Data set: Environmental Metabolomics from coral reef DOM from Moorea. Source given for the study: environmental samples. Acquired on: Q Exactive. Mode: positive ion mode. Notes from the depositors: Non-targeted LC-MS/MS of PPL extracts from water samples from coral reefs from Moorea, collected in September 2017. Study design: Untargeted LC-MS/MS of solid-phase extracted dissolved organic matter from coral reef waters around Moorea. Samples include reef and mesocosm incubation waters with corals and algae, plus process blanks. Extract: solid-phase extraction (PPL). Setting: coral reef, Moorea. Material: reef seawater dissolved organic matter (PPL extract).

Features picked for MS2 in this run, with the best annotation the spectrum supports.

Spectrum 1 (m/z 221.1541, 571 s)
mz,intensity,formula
221.1541,999,C14H21O2+ (precursor)
203.1435,224,C14H19O+ loss of H2O
193.1590,896,C13H21O+ loss of CO
175.1485,467,C13H19+ loss of CH2O2
155.0704,179,
151.1120,235,C10H15O+ loss of C4H6O
147.1170,209,C11H15+ loss of C3H6O2
137.0963,411,C9H13O+ loss of C5H8O
137.0600,417,C8H9O2+ loss of C6H12
135.1170,223,C10H15+ loss of C4H6O2
133.1014,159,C10H13+ loss of C4H8O2
123.0806,80,C8H11O+ loss of C6H10O
121.1013,128,C9H13+
119.0857,112,C9H11+
113.0599,434,C6H9O2+
109.1014,175,C8H13+
95.0857,83,C7H11+
83.0858,180,C6H11+
-> Composition C14H21O2+; not identified further.

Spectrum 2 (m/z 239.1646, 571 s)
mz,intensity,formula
221.1540,393,C14H21O2+ loss of H2O
193.1589,915,C13H21O+ loss of CH2O2
175.1483,808,C13H19+ loss of CH2O2 + H2O
165.1640,102,C12H21+ loss of C2H2O3
151.1119,401,C10H15O+ loss of C4H8O2
137.1326,552,C10H17+
137.0962,255,C9H13O+
135.1169,945,C10H15+
133.1013,370,C10H13+
123.1169,306,C9H15+
121.1013,359,C9H13+
119.0856,242,C9H11+
113.0598,201,C6H9O2+
109.1013,342,C8H13+
107.0856,120,C8H11+
95.0856,234,C7H11+
83.0857,999,C6H11+
81.0701,109,C6H9+
-> Likely formula C14H22O3 ([M+H]+, ion C14H23O3+).

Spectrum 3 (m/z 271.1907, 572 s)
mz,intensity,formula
257.1750,215,C14H25O4+ loss of CH2
221.1541,488,C14H21O2+ loss of CH6O2
211.1695,155,C13H23O2+ loss of C2H4O2
193.1590,999,C13H21O+ loss of C2H6O3
175.1484,392,C13H19+ loss of C2H8O4
151.1119,140,C10H15O+
143.1068,295,C8H15O2+
137.1326,212,C10H17+
137.0963,75,C9H13O+
135.1170,258,C10H15+
133.1013,97,C10H13+
129.0911,70,C7H13O2+
123.1169,68,C9H15+
121.1013,114,C9H13+
113.0598,311,C6H9O2+
111.0806,99,C7H11O+
109.1013,77,C8H13+
83.0858,565,C6H11+
-> Composition C15H27O4+; not identified further.

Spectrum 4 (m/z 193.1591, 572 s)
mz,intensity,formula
193.1590,665,C13H21O+ (precursor)
175.1485,521,C13H19+ loss of H2O
151.1120,410,C10H15O+ loss of C3H6
137.1325,60,C10H17+ loss of C3H4O
137.0963,268,C9H13O+ loss of C4H8
135.1170,999,C10H15+ loss of C3H6O
133.1014,355,C10H13+ loss of C3H8O
123.1170,293,C9H15+ loss of C4H6O
123.0807,84,C8H11O+ loss of C5H10
121.1014,253,C9H13+ loss of C4H8O
119.0857,218,C9H11+ loss of C4H10O
109.1014,153,C8H13+ loss of C5H8O
109.0650,78,C7H9O+ loss of C6H12
107.0857,148,C8H11+ loss of C5H10O
95.0857,117,C7H11+ loss of C6H10O
93.0701,64,C7H9+
83.0858,86,C6H11+
81.0702,91,C6H9+
-> Composition C13H21O+; not identified further. Possibly an in-source product of 1.

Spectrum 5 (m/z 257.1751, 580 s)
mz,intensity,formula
240.0972,76,
225.1490,598,C13H21O3+ loss of CH4O
211.1695,108,C13H23O2+ loss of CH2O2
207.1384,999,C13H19O2+ loss of CH6O2
193.1591,140,C13H21O+ loss of CH2O2 + H2O
189.1277,123,C13H17O+ loss of CH8O3
179.1434,556,C12H19O+ loss of C2H6O3
169.0863,159,C9H13O3+ loss of C5H12O
161.1328,401,C12H17+ loss of C2H8O4
155.1069,132,C9H15O2+
151.1485,99,C11H19+
141.0912,160,C8H13O2+
133.1014,186,C10H13+
121.1014,117,C9H13+
119.0858,122,C9H11+
109.1014,80,C8H13+
95.0857,282,C7H11+
83.0858,396,C6H11+
-> Composition C14H25O4+; not identified further.

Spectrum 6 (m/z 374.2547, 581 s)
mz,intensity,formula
325.2013,406,C18H29O5+ loss of CH7NO
307.1902,73,C18H27O4+ loss of CH9NO2
297.2061,538,C17H29O4+ loss of C2H7NO2
279.1956,364,C17H27O3+ loss of C2H9NO3
275.1643,68,C17H23O3+ loss of C2H13NO3
265.1800,163,C16H25O3+
261.1852,88,C17H25O2+
247.1696,507,C16H23O2+
229.1607,92,
187.1483,65,C14H19+
169.1226,999,C10H17O2+
165.0913,65,C10H13O2+
155.1069,189,C9H15O2+
151.1120,93,C10H15O+
137.0963,377,C9H13O+
113.0599,144,C6H9O2+
109.1014,335,C8H13+
95.0857,104,C7H11+
-> Likely formula C19H32O6 ([M+NH4]+, ion C19H36NO6+).

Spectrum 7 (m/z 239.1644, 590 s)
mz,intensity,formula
239.1644,664,C14H23O3+ (precursor)
221.1540,722,C14H21O2+ loss of H2O
193.1589,999,C13H21O+ loss of CH2O2
183.1018,139,C10H15O3+ loss of C4H8
175.1483,535,C13H19+ loss of CH2O2 + H2O
165.1640,141,C12H21+ loss of C2H2O3
163.1119,202,C11H15O+ loss of C3H8O2
147.1169,245,C11H15+ loss of C3H8O3
137.0962,373,C9H13O+
135.1169,344,C10H15+
133.1013,196,C10H13+
123.1169,148,C9H15+
121.1013,330,C9H13+
119.0857,120,C9H11+
113.0598,269,C6H9O2+
109.1013,489,C8H13+
95.0856,226,C7H11+
83.0857,514,C6H11+
-> Composition C14H23O3+; not identified further.

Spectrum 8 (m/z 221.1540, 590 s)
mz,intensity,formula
221.1541,492,C14H21O2+ (precursor)
203.1436,45,C14H19O+ loss of H2O
193.1590,999,C13H21O+ loss of CO
175.1485,143,C13H19+ loss of CH2O2
165.1641,204,C12H21+ loss of C2O2
151.1120,85,C10H15O+ loss of C4H6O
147.1170,354,C11H15+ loss of C3H6O2
137.0963,89,C9H13O+ loss of C5H8O
135.1170,120,C10H15+ loss of C4H6O2
133.1013,125,C10H13+ loss of C4H8O2
123.1170,187,C9H15+ loss of C5H6O2
121.1013,60,C9H13+
119.0857,80,C9H11+
113.0598,77,C6H9O2+
109.1014,374,C8H13+
107.0856,54,C8H11+
105.0701,48,C8H9+
95.0857,112,C7H11+
-> Composition C14H21O2+; not identified further.

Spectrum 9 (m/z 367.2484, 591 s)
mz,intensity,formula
317.2111,470,C20H29O3+ loss of CH6O2
307.2265,220,C19H31O3+ loss of C2H4O2
299.2003,480,C20H27O2+ loss of CH8O3
275.2004,280,C18H27O2+ loss of C3H8O3
271.2055,189,C19H27O+ loss of C2H8O4
257.1900,192,C18H25O+
219.1382,244,C14H19O2+
207.1380,227,C13H19O2+
191.1431,197,C13H19O+
179.1431,221,C12H19O+
165.1275,192,C11H17O+
161.1326,281,C12H17+
151.1118,319,C10H15O+
147.1169,232,C11H15+
137.1325,212,C10H17+
123.0805,793,C8H11O+
121.1012,999,C9H13+
113.0597,356,C6H9O2+
-> Composition C21H35O5+; not identified further.

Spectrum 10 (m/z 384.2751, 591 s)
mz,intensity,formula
384.2701,480,
367.2487,531,C21H35O5+ loss of NH3
366.3159,271,
335.2218,758,C20H31O4+ loss of CH7NO
317.2113,999,C20H29O3+ loss of CH9NO2
307.2266,519,C19H31O3+ loss of C2H7NO2
299.2004,695,C20H27O2+ loss of CH11NO3
293.2110,286,C18H29O3+ loss of C3H9NO2
289.2162,300,C19H29O2+ loss of C2H9NO3
275.2005,360,C18H27O2+
219.1384,254,
207.1382,334,C13H19O2+
179.1432,249,C12H19O+
161.1327,289,C12H17+
151.1119,288,C10H15O+
123.0805,691,C8H11O+
121.1013,839,C9H13+
113.0598,315,C6H9O2+
-> Composition C21H38NO5+; not identified further.

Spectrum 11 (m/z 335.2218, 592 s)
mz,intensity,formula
335.2209,221,C20H31O4+ (precursor)
317.2113,351,C20H29O3+ loss of H2O
299.2004,303,C20H27O2+ loss of 2 H2O
294.1756,258,
275.2002,92,C18H27O2+ loss of C2H4O2
271.2057,999,C19H27O+ loss of CH2O2 + H2O
261.1486,251,C16H21O3+ loss of C4H10O
257.1901,558,C18H25O+ loss of C2H6O3
215.1434,323,C15H19O+
173.1326,155,C13H17+
165.1276,103,C11H17O+
151.0755,389,C9H11O2+
149.0963,226,C10H13O+
147.1169,142,C11H15+
147.0805,197,C10H11O+
137.1326,107,C10H17+
135.1169,224,C10H15+
107.0856,95,C8H11+
-> Composition C20H31O4+; not identified further.

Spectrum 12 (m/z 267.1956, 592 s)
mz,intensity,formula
249.1852,255,C16H25O2+ loss of H2O
231.1747,248,C16H23O+ loss of 2 H2O
225.1853,999,C14H25O2+ loss of C2H2O
221.1905,230,C15H25O+ loss of CH2O2
207.1747,851,C14H23O+ loss of C2H4O2
179.1797,316,C13H23+ loss of C3H4O3
169.0862,342,C9H13O3+ loss of C7H14
163.1484,418,C12H19+
151.1120,338,C10H15O+
133.1013,174,C10H13+
123.1170,945,C9H15+
123.0806,609,C8H11O+
121.1013,324,C9H13+
109.1014,588,C8H13+
107.0857,295,C8H11+
95.0857,228,C7H11+
83.0858,198,C6H11+
83.0494,196,C5H7O+
-> Composition C16H27O3+; not identified further.

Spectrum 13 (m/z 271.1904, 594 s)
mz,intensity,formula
239.1645,959,C14H23O3+ loss of CH4O
221.1540,999,C14H21O2+ loss of CH6O2
203.1432,59,C14H19O+ loss of CH8O3
193.1589,640,C13H21O+ loss of C2H6O3
183.1018,117,C10H15O3+ loss of C5H12O
175.1484,282,C13H19+ loss of C2H8O4
165.1640,67,C12H21+
163.1119,210,
155.1068,57,C9H15O2+
147.1170,130,C11H15+
137.0962,138,C9H13O+
135.1169,168,C10H15+
133.1013,78,C10H13+
121.1013,99,C9H13+
113.0598,186,C6H9O2+
109.1013,180,C8H13+
95.0856,79,C7H11+
83.0857,275,C6H11+
-> Likely formula C15H26O4 ([M+H]+, ion C15H27O4+).

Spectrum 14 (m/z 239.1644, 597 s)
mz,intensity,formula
239.1644,606,C14H23O3+ (precursor)
221.1540,705,C14H21O2+ loss of H2O
193.1589,999,C13H21O+ loss of CH2O2
183.1019,136,C10H15O3+ loss of C4H8
175.1484,568,C13H19+ loss of CH2O2 + H2O
165.1640,145,C12H21+ loss of C2H2O3
163.1119,196,C11H15O+ loss of C3H8O2
147.1170,258,C11H15+ loss of C3H8O3
137.0963,367,C9H13O+
135.1169,328,C10H15+
133.1013,194,C10H13+
123.1169,165,C9H15+
121.1013,302,C9H13+
119.0857,144,C9H11+
113.0598,242,C6H9O2+
109.1013,489,C8H13+
95.0856,255,C7H11+
83.0858,515,C6H11+
-> Composition C14H23O3+; not identified further.

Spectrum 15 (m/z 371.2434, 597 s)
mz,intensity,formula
339.2171,66,C19H31O5+ loss of CH4O
311.2215,239,C18H31O4+ loss of C2H4O2
293.2111,66,C18H29O3+ loss of C2H6O3
279.1955,268,C17H27O3+ loss of C3H8O3
261.1850,300,C17H25O2+
251.2007,157,C16H27O2+
243.1747,82,C17H23O+
233.1902,98,C16H25O+
183.1381,999,C11H19O2+
169.1225,218,C10H17O2+
155.1068,67,C9H15O2+
151.1119,586,C10H15O+
133.1012,67,C10H13+
123.1169,851,C9H15+
113.0598,300,C6H9O2+
109.1013,172,C8H13+
95.0856,77,C7H11+
81.0701,51,C6H9+
-> Likely formula C20H34O6 ([M+H]+, ion C20H35O6+).

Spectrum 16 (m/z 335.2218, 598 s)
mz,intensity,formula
335.2215,359,C20H31O4+ (precursor)
317.2113,999,C20H29O3+ loss of H2O
299.2005,703,C20H27O2+ loss of 2 H2O
289.2161,376,C19H29O2+ loss of CH2O2
271.2058,660,C19H27O+ loss of CH2O2 + H2O
257.1901,510,C18H25O+ loss of C2H6O3
215.1436,281,C15H19O+
173.1328,242,C13H17+
165.1277,294,C11H17O+
151.1118,672,C10H15O+
151.0755,695,C9H11O2+
149.0963,507,C10H13O+
147.1171,278,C11H15+
147.0806,278,C10H11O+
137.1326,305,C10H17+
135.1169,269,C10H15+
123.0806,473,C8H11O+
121.1013,264,C9H13+
-> Composition C20H31O4+; not identified further.

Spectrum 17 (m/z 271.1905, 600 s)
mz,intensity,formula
239.1645,839,C14H23O3+ loss of CH4O
221.1540,999,C14H21O2+ loss of CH6O2
203.1433,59,C14H19O+ loss of CH8O3
193.1589,794,C13H21O+ loss of C2H6O3
183.1018,113,C10H15O3+ loss of C5H12O
175.1484,314,C13H19+ loss of C2H8O4
165.1640,77,C12H21+
163.1119,196,
155.1067,64,C9H15O2+
147.1169,137,C11H15+
137.0963,142,C9H13O+
135.1169,212,C10H15+
133.1013,88,C10H13+
121.1013,119,C9H13+
113.0598,235,C6H9O2+
109.1013,185,C8H13+
95.0856,90,C7H11+
83.0857,348,C6H11+
-> Likely formula C15H26O4 ([M+H]+, ion C15H27O4+).

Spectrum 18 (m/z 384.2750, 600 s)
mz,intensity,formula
384.2699,122,
366.3160,117,
335.2219,599,C20H31O4+ loss of CH7NO
317.2114,999,C20H29O3+ loss of CH9NO2
299.2005,225,C20H27O2+ loss of CH11NO3
289.2163,235,C19H29O2+ loss of C2H9NO3
275.2005,72,C18H27O2+
257.1903,88,C18H25O+
229.1954,208,
191.1432,74,C13H19O+
179.1433,120,C12H19O+
165.1276,78,C11H17O+
163.1120,86,C11H15O+
151.1119,183,C10H15O+
151.0756,154,C9H11O2+
149.0963,126,C10H13O+
123.0806,77,C8H11O+
121.1013,85,C9H13+
-> Likely formula C21H34O5 ([M+NH4]+, ion C21H38NO5+).

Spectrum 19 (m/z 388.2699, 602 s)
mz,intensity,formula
357.2274,189,C19H33O6+ loss of CH5N
339.2168,185,C19H31O5+ loss of CH7NO
321.2060,959,C19H29O4+ loss of CH9NO2
311.2213,450,C18H31O4+ loss of C2H7NO2
307.1900,420,C18H27O4+ loss of C2H11NO2
293.2109,145,C18H29O3+ loss of C2H9NO3
289.1796,970,C18H25O3+ loss of C2H13NO3
279.1953,781,C17H27O3+
271.1691,121,C18H23O2+
261.1849,999,C17H25O2+
243.1744,133,C17H23O+
233.1900,185,
197.1172,154,C11H17O3+
179.1067,164,C11H15O2+
169.1224,136,C10H17O2+
143.1067,372,C8H15O2+
123.1168,215,C9H15+
83.0857,639,C6H11+
-> Composition C20H38NO6+; not identified further.

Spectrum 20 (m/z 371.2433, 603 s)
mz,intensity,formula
321.2061,464,C19H29O4+ loss of CH6O2
311.2214,188,C18H31O4+ loss of C2H4O2
307.1901,220,C18H27O4+ loss of C2H8O2
293.2109,136,C18H29O3+ loss of C2H6O3
289.1797,803,C18H25O3+ loss of C2H10O3
279.1954,634,C17H27O3+ loss of C3H8O3
271.1691,119,C18H23O2+
261.1850,999,C17H25O2+
243.1745,154,C17H23O+
233.1902,213,C16H25O+
197.1173,164,C11H17O3+
179.1068,181,C11H15O2+
169.1224,121,C10H17O2+
143.1068,348,C8H15O2+
123.1169,276,C9H15+
111.0805,146,C7H11O+
109.1013,128,C8H13+
83.0857,769,C6H11+
-> Likely formula C20H34O6 ([M+H]+, ion C20H35O6+).

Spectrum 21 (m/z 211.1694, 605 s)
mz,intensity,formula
211.1694,983,C13H23O2+ (precursor)
165.1639,344,C12H21+ loss of CH2O2
141.0910,265,C8H13O2+ loss of C5H10
137.0962,152,C9H13O+ loss of C4H10O
127.0754,121,C7H11O2+ loss of C6H12
125.0597,65,C7H9O2+ loss of C6H14
123.1168,300,C9H15+ loss of C4H8O2
123.0805,624,C8H11O+ loss of C5H12O
113.0597,74,C6H9O2+ loss of C7H14
109.1013,751,C8H13+
109.0649,105,C7H9O+
99.0805,65,C6H11O+
97.1012,261,C7H13+
95.0856,999,C7H11+
95.0492,69,C6H7O+
85.1013,137,C6H13+
83.0857,234,C6H11+
81.0701,157,C6H9+
-> Likely formula C13H22O2 ([M+H]+, ion C13H23O2+).

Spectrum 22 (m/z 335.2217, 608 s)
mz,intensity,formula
317.2114,999,C20H29O3+ loss of H2O
299.2004,532,C20H27O2+ loss of 2 H2O
289.2163,400,C19H29O2+ loss of CH2O2
257.1902,268,C18H25O+ loss of C2H6O3
229.1952,399,C17H25+
191.1431,266,C13H19O+
179.1432,342,C12H19O+
165.1276,272,C11H17O+
163.1120,306,C11H15O+
151.1119,793,C10H15O+
151.0756,723,C9H11O2+
149.0963,474,C10H13O+
137.1326,193,C10H17+
123.1169,279,C9H15+
123.0806,363,C8H11O+
121.1013,231,C9H13+
113.0599,248,C6H9O2+
107.0856,187,C8H11+
-> Composition C20H31O4+; not identified further.

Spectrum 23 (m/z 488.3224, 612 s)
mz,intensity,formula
439.2695,300,C24H39O7+ loss of CH7NO
411.2745,369,C23H39O6+ loss of C2H7NO2
379.2484,999,C22H35O5+
361.2379,137,C22H33O4+
351.2534,166,C21H35O4+
347.2221,539,
329.2113,237,
319.2268,114,
301.2160,169,
251.1643,408,C15H23O3+
223.1694,106,C14H23O2+
219.1383,731,C14H19O2+
191.1432,354,C13H19O+
179.1068,94,C11H15O2+
173.1326,102,C13H17+
169.1225,95,C10H17O2+
151.1119,118,C10H15O+
113.0598,201,C6H9O2+
-> Likely formula C25H42O8 ([M+NH4]+, ion C25H46NO8+).

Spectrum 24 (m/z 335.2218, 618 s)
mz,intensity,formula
317.2114,999,C20H29O3+ loss of H2O
299.2004,549,C20H27O2+ loss of 2 H2O
289.2161,430,C19H29O2+ loss of CH2O2
257.1900,257,C18H25O+ loss of C2H6O3
229.1953,431,C17H25+
191.1432,280,C13H19O+
179.1432,345,C12H19O+
165.1276,286,C11H17O+
163.1119,290,C11H15O+
151.1119,791,C10H15O+
151.0755,769,C9H11O2+
149.0963,533,C10H13O+
137.1326,217,C10H17+
123.1169,267,C9H15+
123.0805,411,C8H11O+
121.1012,259,C9H13+
113.0598,293,C6H9O2+
107.0856,206,C8H11+
-> Composition C20H31O4+; not identified further.

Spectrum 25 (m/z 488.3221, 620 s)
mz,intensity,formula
439.2704,244,C24H39O7+ loss of CH7NO
421.2589,545,C24H37O6+ loss of CH9NO2
407.2431,658,C23H35O6+ loss of C2H11NO2
389.2326,536,C23H33O5+ loss of C2H13NO3
379.2486,522,C22H35O5+
375.2173,999,C22H31O5+
361.2379,661,C22H33O4+
357.2066,384,C22H29O4+
347.2223,835,
333.2422,247,
329.2113,918,
311.2005,216,
301.2160,576,
283.2061,251,
219.1384,344,C14H19O2+
191.1432,643,C13H19O+
143.1069,328,C8H15O2+
83.0857,255,C6H11+
-> Composition C25H46NO8+; not identified further.

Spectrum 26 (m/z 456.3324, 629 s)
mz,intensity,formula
439.3061,242,C25H43O6+ loss of NH3
421.2959,227,C25H41O5+ loss of H2O + NH3
415.2459,308,
407.2798,328,C24H39O5+ loss of CH7NO
393.3005,465,C24H41O4+ loss of CH5NO2
389.2693,999,C24H37O4+ loss of CH9NO2
379.2850,213,C23H39O4+ loss of C2H7NO2
371.2586,264,C24H35O3+ loss of CH11NO3
361.2743,878,C23H37O3+ loss of C2H9NO3
343.2637,394,C23H35O2+
311.2219,386,C18H31O4+
279.1955,179,C17H27O3+
251.2008,328,C16H27O2+
219.1385,228,C14H19O2+
191.1432,231,C13H19O+
151.1119,275,C10H15O+
123.1169,195,C9H15+
83.0858,135,C6H11+
-> Likely formula C25H42O6 ([M+NH4]+, ion C25H46NO6+).

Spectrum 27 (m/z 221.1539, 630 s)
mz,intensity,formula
221.1539,999,C14H21O2+ (precursor)
203.1435,132,C14H19O+ loss of H2O
193.1590,670,C13H21O+ loss of CO
175.1485,191,C13H19+ loss of CH2O2
165.0914,214,C10H13O2+ loss of C4H8
161.1327,84,C12H17+ loss of C2H4O2
153.0910,157,C9H13O2+ loss of C5H8
151.1119,106,C10H15O+ loss of C4H6O
147.1172,178,C11H15+ loss of C3H6O2
137.0963,166,C9H13O+ loss of C5H8O
135.1171,117,C10H15+ loss of C4H6O2
133.1013,103,C10H13+ loss of C4H8O2
121.1014,100,C9H13+
119.0857,117,C9H11+
113.0597,168,C6H9O2+
109.1013,174,C8H13+
107.0857,89,C8H11+
95.0857,125,C7H11+
-> Composition C14H21O2+; not identified further. May be an in-source fragment.

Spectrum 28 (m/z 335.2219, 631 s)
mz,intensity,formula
335.2215,716,C20H31O4+ (precursor)
317.2115,999,C20H29O3+ loss of H2O
299.2005,719,C20H27O2+ loss of 2 H2O
293.2114,267,C18H29O3+ loss of C2H2O
289.2162,553,C19H29O2+ loss of CH2O2
275.1996,371,
271.2057,476,C19H27O+ loss of CH2O2 + H2O
257.1901,475,C18H25O+ loss of C2H6O3
237.1486,314,C14H21O3+ loss of C6H10O
173.1327,394,C13H17+
151.0755,581,C9H11O2+
149.0963,610,C10H13O+
147.1169,303,C11H15+
147.0806,574,C10H11O+
137.1326,310,C10H17+
123.0805,331,C8H11O+
107.0856,290,C8H11+
83.0857,332,C6H11+
-> Composition C20H31O4+; not identified further.

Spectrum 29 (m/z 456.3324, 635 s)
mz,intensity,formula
439.3062,76,C25H43O6+ loss of NH3
438.4158,46,
424.3559,42,
389.2701,72,C24H37O4+ loss of CH9NO2
361.2746,50,C23H37O3+ loss of C2H9NO3
353.1965,188,
311.2211,90,
253.1436,999,C14H21O4+
251.2008,64,C16H27O2+
191.1435,35,
187.0968,61,C9H15O4+
169.0862,32,
167.1069,34,
141.0911,407,C8H13O2+
123.1170,34,
109.0649,187,C7H9O+
81.0701,404,C6H9+
79.0544,54,C6H7+
-> Likely formula C25H42O6 ([M+NH4]+, ion C25H46NO6+).
